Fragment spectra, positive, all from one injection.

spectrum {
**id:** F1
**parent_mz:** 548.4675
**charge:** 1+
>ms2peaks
pic 243.9146 / 2
pic 226.7444 / 2
pic 106.9342 / 2
pic 103.1316 / 2
pic 102.1281 / 100
pic 101.9616 / 2
pic 88.1127 / 26
pic 85.1018 / 7 C6H13+
pic 83.0991 / 2
pic 74.0971 / 17
pic 66.0409 / 2
pic 62.0491 / 2
pic 60.0815 / 4
pic 52.9084 / 2
}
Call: The ion is best explained as C34H62NO4+. Retention time: 30.7 min. Collision energy 30.

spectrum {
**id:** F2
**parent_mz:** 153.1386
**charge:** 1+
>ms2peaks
pic 153.1386 / 100 C9H17N2+ (precursor)
pic 124.0997 / 1
pic 111.0808 / 1
pic 93.0704 / 1 C7H9+ (loss of C2H8N2)
pic 83.0610 / 1 C4H7N2+ (loss of C5H10)
}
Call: The ion is C9H17N2+. Retention time: 30.8 min. Collision energy 30.

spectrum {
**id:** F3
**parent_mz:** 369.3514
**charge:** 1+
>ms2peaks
pic 369.3514 / 100 C27H45+ (precursor)
pic 215.1794 / 24 C16H23+
pic 175.1481 / 30 C13H19+
pic 161.1325 / 75 C12H17+
pic 149.1325 / 34 C11H17+
pic 147.1168 / 81 C11H15+
pic 135.1169 / 54 C10H15+
pic 123.1170 / 23 C9H15+
pic 121.1014 / 22 C9H13+
pic 109.1015 / 59 C8H13+
pic 97.1017 / 24 C7H13+
pic 95.0860 / 53 C7H11+
pic 83.0861 / 29 C6H11+
pic 81.0705 / 42 C6H9+
}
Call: The ion is C27H45+. May be an in-source fragment. Retention time: 30.8 min. Collision energy 30.

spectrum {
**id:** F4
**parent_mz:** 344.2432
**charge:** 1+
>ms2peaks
pic 327.0776 / 7
pic 270.0204 / 1
pic 234.1325 / 2
pic 212.7565 / 2
pic 174.9922 / 3
pic 102.1282 / 100 C6H16N+
pic 98.9846 / 7
pic 89.0603 / 3
pic 88.1127 / 56 C5H14N+
pic 85.1017 / 6 C6H13+
pic 81.0809 / 2
pic 74.0971 / 24 C4H12N+
pic 61.0237 / 2
pic 60.0816 / 15 C3H10N+
}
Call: Best ion formula, uncertain: C18H34NO5+. Retention time: 30.7 min. Collision energy 30.

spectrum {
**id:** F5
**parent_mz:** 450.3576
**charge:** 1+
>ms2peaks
pic 102.1281 / 22 C6H16N+
pic 88.1126 / 100 C5H14N+
pic 74.0971 / 11 C4H12N+
pic 60.0816 / 22 C3H10N+
pic 59.0612 / 3
}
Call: Best ion formula, uncertain: C27H48NO4+. Retention time: 30.7 min. Collision energy 30.

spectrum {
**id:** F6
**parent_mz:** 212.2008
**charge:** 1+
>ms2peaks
pic 212.2008 / 100 C13H26NO+ (precursor)
pic 155.1542 / 15
pic 154.1589 / 3 C10H20N+ (loss of C3H6O)
pic 141.1273 / 7 C9H17O+ (loss of C4H9N)
pic 123.1170 / 6 C9H15+ (loss of C4H11NO)
pic 113.1076 / 2
pic 112.1124 / 5 C7H14N+
pic 100.1125 / 11 C6H14N+
pic 98.0969 / 6 C6H12N+
pic 86.0970 / 12 C5H12N+
pic 83.0861 / 3 C6H11+
pic 72.0815 / 56 C4H10N+
pic 69.0706 / 3 C5H9+
pic 58.0660 / 5 C3H8N+
}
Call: The ion is C13H26NO+. Retention time: 30.9 min. Collision energy 30.

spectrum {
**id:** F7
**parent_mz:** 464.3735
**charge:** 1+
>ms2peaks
pic 107.9672 / 1
pic 102.1282 / 100 C6H16N+
pic 88.1127 / 11 C5H14N+
pic 85.1018 / 8 C6H13+
pic 74.0971 / 15 C4H12N+
pic 60.0816 / 4 C3H10N+
pic 57.0707 / 1
}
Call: The ion is best explained as C28H50NO4+. Retention time: 31.0 min. Collision energy 30.

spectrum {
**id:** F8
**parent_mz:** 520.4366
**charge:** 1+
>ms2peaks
pic 102.1282 / 100 C6H16N+
pic 88.1127 / 21 C5H14N+
pic 85.1018 / 10 C6H13+
pic 74.0971 / 11 C4H12N+
pic 68.9099 / 3
pic 68.9079 / 2
pic 60.0816 / 6 C3H10N+
}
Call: Precursor ion composition C32H58NO4+; no structure assigned. Retention time: 30.6 min. Collision energy 30.

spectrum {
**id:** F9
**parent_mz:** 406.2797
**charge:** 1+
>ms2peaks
pic 102.1282 / 100 C6H16N+
pic 88.1126 / 33 C5H14N+
pic 85.1018 / 8 C6H13+
pic 74.0971 / 8 C4H12N+
pic 60.0816 / 9 C3H10N+
pic 59.0612 / 1
}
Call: Best ion formula, uncertain: C20H40NO7+. This ion alone may not settle the call. Retention time: 30.6 min. Collision energy 30.

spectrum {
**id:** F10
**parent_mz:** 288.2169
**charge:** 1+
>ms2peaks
pic 123.0807 / 3
pic 119.0857 / 2
pic 113.0598 / 3
pic 111.1172 / 3
pic 102.1281 / 100
pic 99.0446 / 6 C5H7O2+
pic 97.0653 / 6 C6H9O+
pic 95.0860 / 3
pic 90.9772 / 3
pic 88.1126 / 45
pic 85.1017 / 7 C6H13+
pic 74.0971 / 16
pic 60.0816 / 18
pic 59.0612 / 25
}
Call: The ion is C15H30NO4+. Retention time: 30.9 min. Collision energy 30.

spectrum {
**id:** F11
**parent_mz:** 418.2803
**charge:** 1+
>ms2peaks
pic 102.1281 / 100 C6H16N+
pic 88.1126 / 21 C5H14N+
pic 85.1018 / 9 C6H13+
pic 74.0971 / 12 C4H12N+
pic 60.0816 / 6 C3H10N+
}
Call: Formula only (level 4): ion C21H40NO7+; adduct uncertain. Retention time: 30.5 min. Collision energy 30.

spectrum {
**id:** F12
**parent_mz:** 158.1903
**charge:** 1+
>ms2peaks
pic 158.1903 / 100 C10H24N+ (precursor)
pic 102.1281 / 4 C6H16N+ (loss of C4H8)
pic 100.1125 / 1 C6H14N+ (loss of C4H10)
pic 98.0969 / 1
pic 90.9772 / 2
pic 88.1126 / 1 C5H14N+ (loss of C5H10)
pic 86.0970 / 1 C5H12N+ (loss of C5H12)
pic 85.1018 / 11 C6H13+ (loss of C4H11N)
pic 74.0971 / 17 C4H12N+ (loss of C6H12)
pic 72.0815 / 1 C4H10N+ (loss of C6H14)
pic 71.0862 / 1 C5H11+ (loss of C5H13N)
pic 57.0707 / 3 C4H9+
}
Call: Likely formula C10H23N ([M+H]+, ion C10H24N+). Likely class: Organonitrogen compounds. Retention time: 30.9 min. Collision energy 30.
Chance of each structure for C10H23N [M+H]+: N-butyl-3-methylpentan-2-amine, CCCCNC(C)C(C)CC (0.09) | N-butan-2-yl-3-methylpentan-2-amine, CCC(C)NC(C)C(C)CC (0.08) | other (0.83)

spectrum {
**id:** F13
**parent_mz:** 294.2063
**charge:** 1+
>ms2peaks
pic 277.2636 / 2
pic 277.1797 / 5 C17H25O3+ (loss of NH3)
pic 221.1172 / 100 C13H17O3+ (loss of C4H11N)
pic 203.1066 / 28
pic 193.1222 / 3
pic 179.1067 / 2
pic 175.1117 / 4 C12H15O+
pic 165.0546 / 12 C9H9O3+
pic 161.0961 / 18 C11H13O+
pic 158.9641 / 2
pic 102.1281 / 3
pic 101.0601 / 2
pic 90.9772 / 7
pic 57.0707 / 16 C4H9+
}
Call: The ion is C17H28NO3+. Likely class: Benzene and substituted derivatives. Retention time: 30.9 min. Collision energy 30.

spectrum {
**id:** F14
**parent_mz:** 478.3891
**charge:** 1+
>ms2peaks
pic 102.1281 / 60
pic 88.1126 / 100
pic 85.1018 / 6 C6H13+
pic 74.0971 / 12
pic 71.0863 / 2
pic 60.0816 / 19
pic 59.0612 / 2
}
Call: Best ion formula, uncertain: C29H52NO4+. Likely class: Steroids and steroid derivatives. Retention time: 30.8 min. Collision energy 30.

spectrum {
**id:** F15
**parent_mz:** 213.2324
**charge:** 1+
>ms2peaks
pic 213.2324 / 87 C13H29N2+ (precursor)
pic 196.2059 / 100 C13H26N+ (loss of NH3)
pic 156.1573 / 2
pic 155.1542 / 6 C9H19N2+ (loss of C4H10)
pic 126.1278 / 2
pic 102.1282 / 1
pic 100.1125 / 6 C6H14N+
pic 88.0762 / 6
pic 86.0970 / 3
pic 83.0861 / 2
pic 73.0848 / 4
pic 72.0814 / 12 C4H10N+
pic 69.0705 / 2
pic 57.0707 / 1
}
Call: Likely formula C13H28N2 ([M+H]+, ion C13H29N2+). Retention time: 30.5 min. Collision energy 30.
Chance of each structure for C13H28N2 [M+H]+: CCCCCC=CCCCNCCCN (0.30) | CC(C)=CCCC(C)CNCCCCN (0.03) | other (0.67)

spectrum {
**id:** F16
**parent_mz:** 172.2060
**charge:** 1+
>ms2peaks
pic 172.2059 / 100 C11H26N+ (precursor)
pic 112.1124 / 4
pic 102.1281 / 5 C6H16N+ (loss of C5H10)
pic 88.1126 / 12 C5H14N+ (loss of C6H12)
pic 85.1018 / 7 C6H13+ (loss of C5H13N)
pic 71.0862 / 3 C5H11+
pic 57.0707 / 1 C4H9+
}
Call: Likely formula C11H25N ([M+H]+, ion C11H26N+). Retention time: 30.6 min. Collision energy 30.
Chance of each structure for C11H25N [M+H]+: 3-methyl-N-pentan-2-ylpentan-2-amine, CCCC(C)NC(C)C(C)CC (0.17) | other (0.83)

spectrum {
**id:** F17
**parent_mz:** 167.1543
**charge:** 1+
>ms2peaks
pic 167.1543 / 100 C10H19N2+ (precursor)
pic 150.1278 / 2 C10H16N+ (loss of NH3)
pic 149.0961 / 1
pic 149.0234 / 2
pic 125.1075 / 2 C7H13N2+ (loss of C3H6)
pic 125.0711 / 1
pic 121.1014 / 1 C9H13+ (loss of CH6N2)
pic 110.0967 / 1 C7H12N+ (loss of C3H7N)
pic 107.0860 / 1 C8H11+ (loss of C2H8N2)
pic 97.0765 / 2 C5H9N2+ (loss of C5H10)
pic 83.0611 / 1 C4H7N2+ (loss of C6H12)
pic 72.0815 / 1 C4H10N+ (loss of C6H9N)
pic 71.0611 / 1 C3H7N2+ (loss of C7H12)
}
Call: The ion is C10H19N2+. Retention time: 31.0 min. Collision energy 30.

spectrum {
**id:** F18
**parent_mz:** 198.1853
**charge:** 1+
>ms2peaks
pic 198.1853 / 100 C12H24NO+ (precursor)
pic 180.1747 / 3 C12H22N+ (loss of H2O)
pic 140.1434 / 5 C9H18N+ (loss of C3H6O)
pic 137.1326 / 3 C10H17+ (loss of C2H7NO)
pic 126.1279 / 4 C8H16N+ (loss of C4H8O)
pic 100.1125 / 12 C6H14N+ (loss of C6H10O)
pic 98.0969 / 4 C6H12N+
pic 97.1017 / 4 C7H13+
pic 86.0970 / 12 C5H12N+
pic 83.0862 / 12 C6H11+
pic 72.0815 / 15 C4H10N+
pic 71.0499 / 3 C4H7O+
pic 69.0706 / 4 C5H9+
pic 58.0660 / 7 C3H8N+
}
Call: Likely formula C12H23NO ([M+H]+, ion C12H24NO+). Retention time: 30.8 min. Collision energy 30.

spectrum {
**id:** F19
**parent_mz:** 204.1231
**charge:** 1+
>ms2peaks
pic 187.0965 / 36 C9H15O4+ (loss of NH3)
pic 173.1171 / 6
pic 169.1221 / 3
pic 169.0859 / 100 C9H13O3+ (loss of H2O + NH3)
pic 162.0995 / 3
pic 151.0754 / 18 C9H11O2+ (loss of 2 H2O + NH3)
pic 141.0910 / 22 C8H13O2+ (loss of CH5NO2)
pic 127.0756 / 13 C7H11O2+ (loss of C2H7NO2)
pic 123.1171 / 5
pic 123.0807 / 34 C8H11O+ (loss of CH7NO3)
pic 111.0443 / 8 C6H7O2+ (loss of C3H11NO2)
pic 109.1017 / 6 C8H13+ (loss of CH5NO4)
pic 109.0651 / 76 C7H9O+ (loss of C2H9NO3)
pic 81.0705 / 8 C6H9+
}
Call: The ion is C9H18NO4+. Retention time: 30.8 min. Collision energy 30.

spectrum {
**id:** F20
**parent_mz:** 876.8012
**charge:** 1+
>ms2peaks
pic 603.5352 / 43 C39H71O4+
pic 577.5191 / 100 C37H69O4+
pic 265.2523 / 37 C18H33O+
pic 135.1169 / 29 C10H15+
pic 121.1015 / 29 C9H13+
pic 109.1016 / 50 C8H13+
pic 97.1017 / 41 C7H13+
pic 95.0860 / 80 C7H11+
pic 85.1018 / 31 C6H13+
pic 83.0862 / 45 C6H11+
pic 81.0705 / 55 C6H9+
pic 71.0863 / 34 C5H11+
pic 69.0706 / 36 C5H9+
pic 67.0550 / 30 C5H7+
}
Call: The ion is C55H106NO6+. Likely class: Glycerolipids. Retention time: 30.7 min. Collision energy 30.

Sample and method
Sample origin: Homo sapiens
MS platform: Thermo Q Exactive Orbitrap
Extract: methanol/MTBE/water lipid extraction (upper MTBE phase)
Strain: MiaPaCa-2
Material: pancreatic cancer cells
Sample: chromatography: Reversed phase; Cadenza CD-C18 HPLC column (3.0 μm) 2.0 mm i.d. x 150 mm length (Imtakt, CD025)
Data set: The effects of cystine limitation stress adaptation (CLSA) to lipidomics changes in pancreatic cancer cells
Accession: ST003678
